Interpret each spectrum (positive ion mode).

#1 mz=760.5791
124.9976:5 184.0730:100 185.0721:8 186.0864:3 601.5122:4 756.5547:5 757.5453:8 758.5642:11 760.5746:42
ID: Level 3: PC 34:1 | C42H82NO8P | [M+H]+. Only the total of carbons and double bonds is known. Retention 649 s.

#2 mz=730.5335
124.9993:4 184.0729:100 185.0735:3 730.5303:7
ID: The ion is C40H77NO8P+. Class: Glycerophospholipids. Retention 651 s.

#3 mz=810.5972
124.9979:6[C2H6O4P+] 146.9793:4 184.0737:100 185.0754:11 806.5681:4 808.5879:6 810.5939:18[C46H85NO8P+ (precursor)]
ID: Likely formula C46H84NO8P ([M+H]+, ion C46H85NO8P+). Class: Glycerophospholipids. Retention 664 s.

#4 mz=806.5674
124.9999:8[C2H6O4P+] 146.9819:6 184.0735:100 185.0668:9 603.4894:4 625.5116:5 802.5451:4 804.5564:4 806.5642:23[C46H81NO8P+ (precursor)]
ID: Likely formula C46H80NO8P ([M+H]+, ion C46H81NO8P+). Class: Glycerophospholipids. Retention 665 s.

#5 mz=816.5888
124.9985:8[C2H6O4P+] 184.0724:100 185.0742:26 812.5556:7 812.6068:14 812.7050:8 813.6273:11 814.6112:7 814.6617:10 814.6820:13
ID: ether phosphatidylcholine; PC O-40:8; C48H82NO7P; [M+H]+. Only the total of carbons and double bonds is known. Retention 668 s.

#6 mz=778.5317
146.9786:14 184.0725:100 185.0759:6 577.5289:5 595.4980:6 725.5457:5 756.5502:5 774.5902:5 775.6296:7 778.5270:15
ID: Likely formula C44H76NO8P ([M+H]+, ion C44H77NO8P+). Class: Glycerophospholipids. Retention 673 s.

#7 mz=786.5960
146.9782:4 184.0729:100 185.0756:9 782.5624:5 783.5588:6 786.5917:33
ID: The ion is C44H85NO8P+. Class: Glycerophospholipids. Retention 681 s.

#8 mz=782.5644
124.9997:3 146.9816:18[C2H5NaO4P+] 184.0728:100 185.0751:4 577.5111:4 599.5044:7 778.5233:4 779.5313:5 780.5483:19 782.5627:32[C42H82NNaO8P+ (precursor)]
ID: The ion is C42H82NNaO8P+. Class: Glycerophospholipids. Retention 686 s.

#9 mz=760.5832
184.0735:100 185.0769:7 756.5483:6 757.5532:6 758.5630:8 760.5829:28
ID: Likely formula C42H82NO8P ([M+H]+, ion C42H83NO8P+). Class: Glycerophospholipids. Retention 688 s.

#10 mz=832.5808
146.9819:16[C2H5NaO4P+] 184.0716:100 185.0728:10 649.5148:11 650.5203:7 828.5472:7 829.5396:5 830.4998:6 830.5730:18 832.5745:44[C46H84NNaO8P+ (precursor)]
ID: The ion is C46H84NNaO8P+. Another ion of the same compound would help confirm this. Retention 695 s.

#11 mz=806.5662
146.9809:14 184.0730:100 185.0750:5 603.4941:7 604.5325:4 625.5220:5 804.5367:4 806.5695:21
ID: Likely formula C46H80NO8P ([M+H]+, ion C46H81NO8P+). Class: Glycerophospholipids. Retention 696 s.

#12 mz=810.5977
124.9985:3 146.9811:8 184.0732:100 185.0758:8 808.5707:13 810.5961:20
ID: Likely formula C46H84NO8P ([M+H]+, ion C46H85NO8P+). Class: Glycerophospholipids. Retention 697 s.

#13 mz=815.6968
124.9946:6 146.9854:19[C4H4O4P+] 183.9962:7 184.0730:100 185.0722:13 629.4917:6[C36H70O6P+] 811.5961:6 812.5714:13 812.6174:22 813.6274:22
ID: Likely formula C47H95N2O6P ([M+H]+, ion C47H96N2O6P+). Class: Sphingolipids. Retention 699 s.

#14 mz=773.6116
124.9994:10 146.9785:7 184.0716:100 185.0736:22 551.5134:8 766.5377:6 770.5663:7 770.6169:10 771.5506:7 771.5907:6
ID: No annotation. Retention 706 s.

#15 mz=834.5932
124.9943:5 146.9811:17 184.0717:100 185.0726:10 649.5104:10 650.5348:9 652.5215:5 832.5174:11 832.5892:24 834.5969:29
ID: [M+H]+ of PC 40:6, C48H84NO8P. Retention 707 s.

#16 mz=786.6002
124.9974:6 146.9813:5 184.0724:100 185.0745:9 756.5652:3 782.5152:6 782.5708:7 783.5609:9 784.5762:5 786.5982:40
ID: The ion is C44H85NO8P+. Class: Glycerophospholipids. Retention 712 s.

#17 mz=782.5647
124.9977:5 146.9819:31[C2H5NaO4P+] 184.0739:100 185.0780:8 577.5223:12[C37H69O4+] 578.5281:4 599.5028:13 756.5530:6 780.5413:10 782.5575:43[C42H82NNaO8P+ (precursor)]
ID: The ion is C42H82NNaO8P+. Class: Glycerophospholipids. Retention 716 s.

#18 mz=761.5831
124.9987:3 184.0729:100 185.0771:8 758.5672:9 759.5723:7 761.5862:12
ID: Unknown. Retention 730 s.

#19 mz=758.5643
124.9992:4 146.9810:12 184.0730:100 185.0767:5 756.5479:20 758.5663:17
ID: Likely formula C42H80NO8P ([M+H]+, ion C42H81NO8P+). Class: Glycerophospholipids. Retention 743 s.

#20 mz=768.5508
119.0829:16 133.1073:18 146.9825:45[C4H4O4P+] 184.0722:100 627.5296:53[C41H71O4+] 628.5285:30[C40H70NO4+] 756.5231:31 756.5577:31 758.5684:22 768.5492:56[C43H79NO8P+ (precursor)]
ID: The ion is C43H79NO8P+. Class: Glycerophospholipids. Retention 756 s.

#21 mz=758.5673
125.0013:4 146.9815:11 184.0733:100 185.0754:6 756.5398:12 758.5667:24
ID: [M+H]+ of PC 34:2, C42H80NO8P. Retention 780 s.

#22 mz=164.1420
120.0791:5[C8H10N+ (C3H8 lost)] 134.0951:26[C9H12N+ (C2H6 lost)] 135.1039:18 148.1102:21[C10H14N+ (CH4 lost)] 149.1132:19 164.1431:100[C11H18N+ (precursor)]
ID: Likely formula C11H17N ([M+H]+, ion C11H18N+). Retention 799 s.
Ranked candidates for C11H17N [M+H]+: 2-butan-2-yl-4,5-dimethylpyridine, CCC(C)c1cc(C)c(C)cn1 (11%); something else (89%)

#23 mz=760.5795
124.9963:8 166.0540:6 184.0722:100 185.0791:13[C9H13O4+] 756.5291:7 757.5406:9 758.5648:22 760.5874:37[C42H83NO8P+ (precursor)]
ID: Fragments are those of a phosphatidylcholine. Mass fits PC 34:1, C42H82NO8P, as [M+H]+. Retention 859 s.

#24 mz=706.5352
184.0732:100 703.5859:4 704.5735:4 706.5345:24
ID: [M+H]+ of PC 30:0, C38H76NO8P (rule-based lipid annotation). Only the total of carbons and double bonds is known. Retention 978 s.

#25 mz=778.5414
98.9827:5[H4O4P+] 124.9983:9[C2H6O4P+] 146.9788:14 184.0727:100 185.0811:6[C9H13O4+] 597.4500:7 597.4860:9 599.5016:7[C39H67O4+] 756.5225:5 778.5505:6
ID: Likely formula C44H76NO8P ([M+H]+, ion C44H77NO8P+). Class: Glycerophospholipids. Retention 983 s.

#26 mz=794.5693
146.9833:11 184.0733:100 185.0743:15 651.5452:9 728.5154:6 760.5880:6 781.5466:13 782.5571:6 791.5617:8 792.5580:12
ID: The ion is C43H82NNaO8P+. Class: Glycerophospholipids. Another ion of the same compound would help confirm this. Retention 989 s.

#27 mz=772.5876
104.1056:8[C5H14NO+] 184.0720:100 185.0762:9 339.2693:9[C24H35O+] 599.5192:12 729.5272:7 756.4673:9 760.5767:9 768.5186:7 770.5925:22
ID: Likely formula C43H82NO8P ([M+H]+, ion C43H83NO8P+). Class: Glycerophospholipids. Retention 989 s.

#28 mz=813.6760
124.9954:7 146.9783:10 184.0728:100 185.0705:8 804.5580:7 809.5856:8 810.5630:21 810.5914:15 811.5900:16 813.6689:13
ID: Likely formula C47H93N2O6P ([M+H]+, ion C47H94N2O6P+). Class: Sphingolipids. Retention 995 s.

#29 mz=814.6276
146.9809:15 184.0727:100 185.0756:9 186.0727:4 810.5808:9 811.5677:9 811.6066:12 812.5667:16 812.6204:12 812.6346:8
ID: [M+H]+ of PC 38:2, C46H88NO8P. Retention 996 s.

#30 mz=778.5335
119.0884:4 124.9960:5 146.9812:42[C2H5NaO4P+] 184.0731:100 577.5305:5 597.4882:6 598.4829:5 721.4592:5 721.4899:5 778.5381:13[C42H78NNaO8P+ (precursor)]
ID: The ion is C42H78NNaO8P+. Class: Glycerophospholipids. Another ion of the same compound would help confirm this. Retention 999 s.

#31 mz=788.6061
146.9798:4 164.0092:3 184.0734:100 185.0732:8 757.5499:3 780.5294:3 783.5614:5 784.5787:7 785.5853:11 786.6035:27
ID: Likely formula C44H86NO8P ([M+H]+, ion C44H87NO8P+). Class: Glycerophospholipids. Retention 1009 s.

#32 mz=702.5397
124.9954:13 184.0735:100 185.0785:8 337.2463:8[C17H38O4P+] 339.2707:7[C24H35O+] 339.2828:11 340.2971:9[C24H38N+] 364.2316:10 365.2716:7 559.4922:7
ID: The ion is C39H77NO7P+. Class: Glycerophospholipids. Retention 1016 s.

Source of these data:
Source given for the study: Mus musculus
Instrument: maXis 4G
Sample metadata: clinical group: diseased lung; material: lung tissue
Dataset: Subset of metabolome from diseased human lung for protocol example
